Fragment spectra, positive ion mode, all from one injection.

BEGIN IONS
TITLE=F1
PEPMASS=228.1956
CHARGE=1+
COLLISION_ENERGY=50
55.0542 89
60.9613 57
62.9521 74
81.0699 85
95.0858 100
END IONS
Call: Ion formula C13H26NO2+; adduct and structure open. Eluted at 1196 s.
Peak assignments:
55.0542: C4H7+ loss of C9H19NO2
81.0699: C6H9+ loss of C7H17NO2
95.0858: C7H11+ loss of C6H15NO2
Structure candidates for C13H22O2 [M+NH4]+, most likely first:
Neryl propionate, CCC(=O)OCC=C(C)CCC=C(C)C (0.34)
not listed (0.66)

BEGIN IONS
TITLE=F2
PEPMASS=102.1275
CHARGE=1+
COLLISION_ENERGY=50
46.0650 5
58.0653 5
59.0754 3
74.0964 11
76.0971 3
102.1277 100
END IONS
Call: Ion formula C6H16N+; adduct and structure open. Class: Organonitrogen compounds. Eluted at 1197 s.
Peak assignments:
46.0650: C2H8N+ loss of C4H8
58.0653: C3H8N+ loss of C3H8
74.0964: C4H12N+ loss of C2H4
102.1277: C6H16N+ (precursor)

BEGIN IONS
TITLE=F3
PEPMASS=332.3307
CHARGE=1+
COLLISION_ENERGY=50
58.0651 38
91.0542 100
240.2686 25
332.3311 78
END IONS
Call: Benzyl-dimethyl-tetradecylammonium, CCCCCCCCCCCCCC[N+](C)(C)Cc1ccccc1 or a close isomer (C23H42N, [M]+). Eluted at 1198 s.
Peak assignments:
58.0651: C3H8N+
91.0542: C7H7+
240.2686: C16H34N+ loss of C7H8
332.3311: C23H42N+ (precursor)
Structure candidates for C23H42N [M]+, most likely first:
Benzyl-dimethyl-tetradecylammonium, CCCCCCCCCCCCCC[N+](C)(C)Cc1ccccc1 (0.97)
not listed (0.03)

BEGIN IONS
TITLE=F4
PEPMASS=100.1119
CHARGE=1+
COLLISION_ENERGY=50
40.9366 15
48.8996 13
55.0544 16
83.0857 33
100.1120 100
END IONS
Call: Ion formula C6H14N+; adduct and structure open. Class: Organonitrogen compounds. Eluted at 1198 s.
Peak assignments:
55.0544: C4H7+ loss of C2H7N
83.0857: C6H11+ loss of NH3
100.1120: C6H14N+ (precursor)

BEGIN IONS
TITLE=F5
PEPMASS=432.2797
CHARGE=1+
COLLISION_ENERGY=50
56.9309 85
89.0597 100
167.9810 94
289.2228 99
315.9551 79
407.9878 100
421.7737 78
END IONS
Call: No confident match or formula. Eluted at 1198 s.

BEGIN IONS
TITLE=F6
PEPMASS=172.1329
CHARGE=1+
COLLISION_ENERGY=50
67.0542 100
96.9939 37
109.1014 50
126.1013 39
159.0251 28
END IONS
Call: Ion formula C9H18NO2+; adduct and structure open. Eluted at 1195 s.
Peak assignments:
67.0542: C5H7+ loss of C4H11NO2
109.1014: C8H13+ loss of CH5NO2

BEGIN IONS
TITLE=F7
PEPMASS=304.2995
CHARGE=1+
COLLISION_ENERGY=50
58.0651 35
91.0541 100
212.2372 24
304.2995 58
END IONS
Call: Benzododecinium, CCCCCCCCCCCC[N+](C)(C)Cc1ccccc1 or a close isomer (C21H38N, [M]+). Eluted at 1196 s.
Peak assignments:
58.0651: C3H8N+
91.0541: C7H7+
212.2372: C14H30N+ loss of C7H8
304.2995: C21H38N+ (precursor)
Structure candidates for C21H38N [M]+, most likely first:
Benzododecinium, CCCCCCCCCCCC[N+](C)(C)Cc1ccccc1 (0.97)
not listed (0.03)

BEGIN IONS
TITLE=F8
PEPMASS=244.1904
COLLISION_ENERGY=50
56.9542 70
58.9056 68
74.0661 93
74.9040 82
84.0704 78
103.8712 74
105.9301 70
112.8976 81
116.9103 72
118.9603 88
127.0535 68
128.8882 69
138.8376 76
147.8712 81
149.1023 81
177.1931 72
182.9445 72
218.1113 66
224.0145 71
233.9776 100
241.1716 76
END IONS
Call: No confident match or formula. Eluted at 1198 s.

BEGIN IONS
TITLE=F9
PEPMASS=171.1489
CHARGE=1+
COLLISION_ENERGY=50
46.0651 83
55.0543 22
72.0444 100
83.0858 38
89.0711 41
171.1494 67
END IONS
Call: [M+H]+ of C9H18N2O: 3-Cyclohexyl-1,1-dimethylurea, CN(C)C(=O)NC1CCCCC1. Eluted at 1198 s.
Peak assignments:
46.0651: C2H8N+ loss of C7H11NO
55.0543: C4H7+ loss of C5H12N2O
72.0444: C3H6NO+ loss of C6H13N
83.0858: C6H11+ loss of C3H8N2O
89.0711: C3H9N2O+ loss of C6H10
171.1494: C9H19N2O+ (precursor)
Structure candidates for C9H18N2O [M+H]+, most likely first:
3-Cyclohexyl-1,1-dimethylurea, CN(C)C(=O)NC1CCCCC1 (0.92)
not listed (0.08)

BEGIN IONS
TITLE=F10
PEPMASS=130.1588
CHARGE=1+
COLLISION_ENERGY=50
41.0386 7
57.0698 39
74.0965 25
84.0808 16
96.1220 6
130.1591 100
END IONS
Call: Ion formula C8H20N+; adduct and structure open. Class: Organonitrogen compounds. Eluted at 1199 s.
Peak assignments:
41.0386: C3H5+ loss of C5H15N
57.0698: C4H9+ loss of C4H11N
74.0965: C4H12N+ loss of C4H8
130.1591: C8H20N+ (precursor)

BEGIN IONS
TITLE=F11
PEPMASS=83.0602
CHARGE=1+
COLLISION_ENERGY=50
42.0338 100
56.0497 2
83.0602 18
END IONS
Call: Ion formula C4H7N2+; adduct and structure open. May be an in-source fragment. Eluted at 1196 s.
Peak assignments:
42.0338: C2H4N+ loss of C2H3N
83.0602: C4H7N2+ (precursor)

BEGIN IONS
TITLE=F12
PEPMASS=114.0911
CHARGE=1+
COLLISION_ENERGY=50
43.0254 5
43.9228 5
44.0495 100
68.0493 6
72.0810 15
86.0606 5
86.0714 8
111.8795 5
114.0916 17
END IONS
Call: Ion formula C6H12NO+; adduct and structure open. Eluted at 1200 s.
Peak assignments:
44.0495: C2H6N+ loss of C4H6O
68.0493: C4H6N+ loss of C2H6O
72.0810: C4H10N+ loss of C2H2O
86.0606: C4H8NO+ loss of C2H4
114.0916: C6H12NO+ (precursor)

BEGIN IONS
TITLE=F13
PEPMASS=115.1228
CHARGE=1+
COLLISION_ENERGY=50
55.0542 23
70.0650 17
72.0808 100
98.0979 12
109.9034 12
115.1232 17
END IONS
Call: Likely formula C6H14N2 ([M+H]+, ion C6H15N2+). Eluted at 1199 s.
Peak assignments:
55.0542: C4H7+ loss of C2H8N2
70.0650: C4H8N+ loss of C2H7N
72.0808: C4H10N+ loss of C2H5N
115.1232: C6H15N2+ (precursor)
Structure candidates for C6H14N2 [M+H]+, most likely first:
2,4,5-trimethylimidazolidine, CC1NC(C)C(C)N1 (0.05)
2-methyl-1,3-diazepane, CC1NCCCCN1 (0.04)
N'-ethenylbutane-1,4-diamine, C=CNCCCCN (0.04)
2-(aziridin-1-yl)-2-methylpropan-1-amine, CC(C)(CN)N1CC1 (0.03)
not listed (0.84)

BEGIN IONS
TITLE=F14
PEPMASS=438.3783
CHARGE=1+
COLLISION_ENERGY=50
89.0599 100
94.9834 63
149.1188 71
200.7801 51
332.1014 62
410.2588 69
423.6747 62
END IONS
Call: Not annotated. Eluted at 1198 s.

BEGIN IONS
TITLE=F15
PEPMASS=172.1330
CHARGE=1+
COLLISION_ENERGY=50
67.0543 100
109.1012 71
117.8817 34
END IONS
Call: Ion formula C9H18NO2+; adduct and structure open. Eluted at 1200 s.
Peak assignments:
67.0543: C5H7+ loss of C4H11NO2
109.1012: C8H13+ loss of CH5NO2

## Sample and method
Mass spectrometer: Thermo Orbitrap Exploris 240
Run type: pooled QC
Sample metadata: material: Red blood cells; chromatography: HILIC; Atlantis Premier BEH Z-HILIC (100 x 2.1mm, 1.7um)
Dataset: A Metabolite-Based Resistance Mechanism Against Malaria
